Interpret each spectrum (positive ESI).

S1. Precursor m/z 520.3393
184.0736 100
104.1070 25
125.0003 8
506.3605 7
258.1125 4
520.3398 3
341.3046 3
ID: LPC 18:2, C26H50NO7P, [M+H]+; lysophosphatidylcholine by its class-specific fragments. Elutes at 501 s.
Peaks: 520.3398 = precursor; 258.1125 = C15H16NO3+; 184.0736 = C5H15NO4P+; 125.0003 = C2H6O4P+; 104.1070 = C5H14NO+

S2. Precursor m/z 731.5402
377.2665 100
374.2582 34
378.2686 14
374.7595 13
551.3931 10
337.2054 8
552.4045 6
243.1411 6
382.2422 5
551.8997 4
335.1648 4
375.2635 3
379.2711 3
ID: The ion is C42H76NaO8+. Estimated probability 0.99. Elutes at 538 s.
Peaks: 377.2665 = C21H38NaO4+

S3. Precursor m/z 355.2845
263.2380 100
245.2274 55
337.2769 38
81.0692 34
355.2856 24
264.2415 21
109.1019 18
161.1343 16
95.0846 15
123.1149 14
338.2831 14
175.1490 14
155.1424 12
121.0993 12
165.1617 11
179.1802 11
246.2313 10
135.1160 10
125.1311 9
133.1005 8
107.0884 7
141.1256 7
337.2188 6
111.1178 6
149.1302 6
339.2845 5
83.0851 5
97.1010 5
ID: C21H39O4+; most likely C21H38O4 as [M+H]+. No structure assigned. Likely class: Fatty Acyls. Estimated probability 0.95. Elutes at 533 s.
Peaks: 355.2856 = precursor; 263.2380 = C18H31O+ (C3H8O3 lost); 245.2274 = C18H29+ (C3H10O4 lost); 179.1802 = C13H23+ (C8H16O4 lost); 175.1490 = C13H19+ (C8H20O4 lost); 155.1424 = C10H19O+; 135.1160 = C10H15+; 133.1005 = C10H13+; 111.1178 = C8H15+; 109.1019 = C8H13+; 97.1010 = C7H13+; 95.0846 = C7H11+; 83.0851 = C6H11+; 81.0692 = C6H9+

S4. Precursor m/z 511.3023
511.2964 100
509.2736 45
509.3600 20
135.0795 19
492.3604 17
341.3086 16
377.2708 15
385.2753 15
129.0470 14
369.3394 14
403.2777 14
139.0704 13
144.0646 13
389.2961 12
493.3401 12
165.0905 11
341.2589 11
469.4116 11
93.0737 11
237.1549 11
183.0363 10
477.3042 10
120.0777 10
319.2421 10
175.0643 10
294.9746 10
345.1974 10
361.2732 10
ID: No annotation. Elutes at 558 s.

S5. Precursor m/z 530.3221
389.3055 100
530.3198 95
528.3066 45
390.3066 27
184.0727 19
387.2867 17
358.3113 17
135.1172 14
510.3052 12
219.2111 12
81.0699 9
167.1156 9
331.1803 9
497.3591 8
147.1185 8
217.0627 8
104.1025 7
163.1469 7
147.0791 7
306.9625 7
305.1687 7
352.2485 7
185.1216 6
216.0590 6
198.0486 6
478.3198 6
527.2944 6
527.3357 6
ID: The ion is best explained as C27H49NO7P+. Elutes at 465 s.
Peaks: 530.3198 = precursor; 389.3055 = C25H41O3+ (C2H8NO4P lost); 358.3113 = C24H40NO+ (C3H9O6P lost); 352.2485 = C20H34NO4+ (C7H15O3P lost); 219.2111 = C16H27+; 217.0627 = C9H14O4P+; 184.0727 = C5H15NO4P+; 135.1172 = C10H15+; 81.0699 = C6H9+

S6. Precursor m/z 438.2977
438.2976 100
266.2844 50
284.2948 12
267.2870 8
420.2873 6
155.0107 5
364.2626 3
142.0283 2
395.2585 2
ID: [M+H]+ of LPE O-16:1, C21H44NO6P. Estimated probability 0.91. Elutes at 460 s.
Peaks: 438.2976 = precursor; 420.2873 = C21H43NO5P+ (H2O lost); 284.2948 = C18H38NO+ (C3H7O5P lost); 266.2844 = C18H36N+ (C3H9O6P lost); 155.0107 = C3H8O5P+

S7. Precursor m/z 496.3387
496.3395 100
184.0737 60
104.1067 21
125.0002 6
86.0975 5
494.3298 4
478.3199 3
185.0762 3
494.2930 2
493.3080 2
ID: Level 3: LPC 16:0 | C24H50NO7P | [M+H]+. Elutes at 515 s.
Peaks: 496.3395 = precursor; 184.0737 = C5H15NO4P+; 125.0002 = C2H6O4P+; 104.1067 = C5H14NO+

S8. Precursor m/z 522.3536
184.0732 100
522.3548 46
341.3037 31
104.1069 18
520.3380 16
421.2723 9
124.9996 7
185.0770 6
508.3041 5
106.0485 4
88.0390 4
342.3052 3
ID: LPC 18:1, C26H52NO7P, [M+H]+; lysophosphatidylcholine by its class-specific fragments. Elutes at 497 s.
Peaks: 522.3548 = precursor; 421.2723 = C21H42O6P+ (C5H11NO lost); 184.0732 = C5H15NO4P+; 124.9996 = C2H6O4P+; 104.1069 = C5H14NO+

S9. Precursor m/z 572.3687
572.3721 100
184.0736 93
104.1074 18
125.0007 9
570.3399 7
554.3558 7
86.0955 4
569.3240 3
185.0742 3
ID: [M+H]+ of LPC 22:4, C30H54NO7P (rule-based lipid annotation). Elutes at 472 s.
Peaks: 572.3721 = precursor; 184.0736 = C5H15NO4P+; 125.0007 = C2H6O4P+; 104.1074 = C5H14NO+; 86.0955 = C5H12N+

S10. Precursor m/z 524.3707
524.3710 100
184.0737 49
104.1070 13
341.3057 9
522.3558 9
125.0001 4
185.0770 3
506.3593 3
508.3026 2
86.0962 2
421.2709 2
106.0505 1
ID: Fragments are those of a lysophosphatidylcholine. Mass fits LPC 18:0, C26H54NO7P, as [M+H]+. Elutes at 499 s.
Peaks: 524.3710 = precursor; 506.3593 = C26H53NO6P+ (H2O lost); 341.3057 = C21H41O3+ (C5H14NO4P lost); 184.0737 = C5H15NO4P+; 125.0001 = C2H6O4P+; 104.1070 = C5H14NO+

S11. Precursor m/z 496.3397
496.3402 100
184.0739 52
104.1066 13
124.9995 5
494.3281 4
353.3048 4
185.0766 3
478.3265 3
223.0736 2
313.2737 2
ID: Level 3: LPC 16:0 | C24H50NO7P | [M+H]+. Elutes at 480 s.
Peaks: 496.3402 = precursor; 353.3048 = C22H41O3+ (C2H10NO4P lost); 223.0736 = C8H16O5P+; 184.0739 = C5H15NO4P+; 124.9995 = C2H6O4P+; 104.1066 = C5H14NO+

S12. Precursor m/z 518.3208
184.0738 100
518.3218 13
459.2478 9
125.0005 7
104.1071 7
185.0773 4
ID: The ion is C24H50NNaO7P+. Likely class: Glycerophospholipids. Estimated probability 1.00. Elutes at 457 s.
Peaks: 518.3218 = precursor; 459.2478 = C21H41NaO7P+ (C3H9N lost); 104.1071 = C5H14NO+

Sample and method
Species: Mus musculus
Mass spectrometer: maXis
Sample: method: reverse phase C18, ESI positive, maXis Impact HD; strain: C57Bl/6; antibiotics: ampicillin, vancomycin, neomycin, metronidazole; extract: ethanol-water (9:1); material: feces; treatment: high-fat diet; time: 11 months; health: NASH, obesity, HCC, ABX
Study: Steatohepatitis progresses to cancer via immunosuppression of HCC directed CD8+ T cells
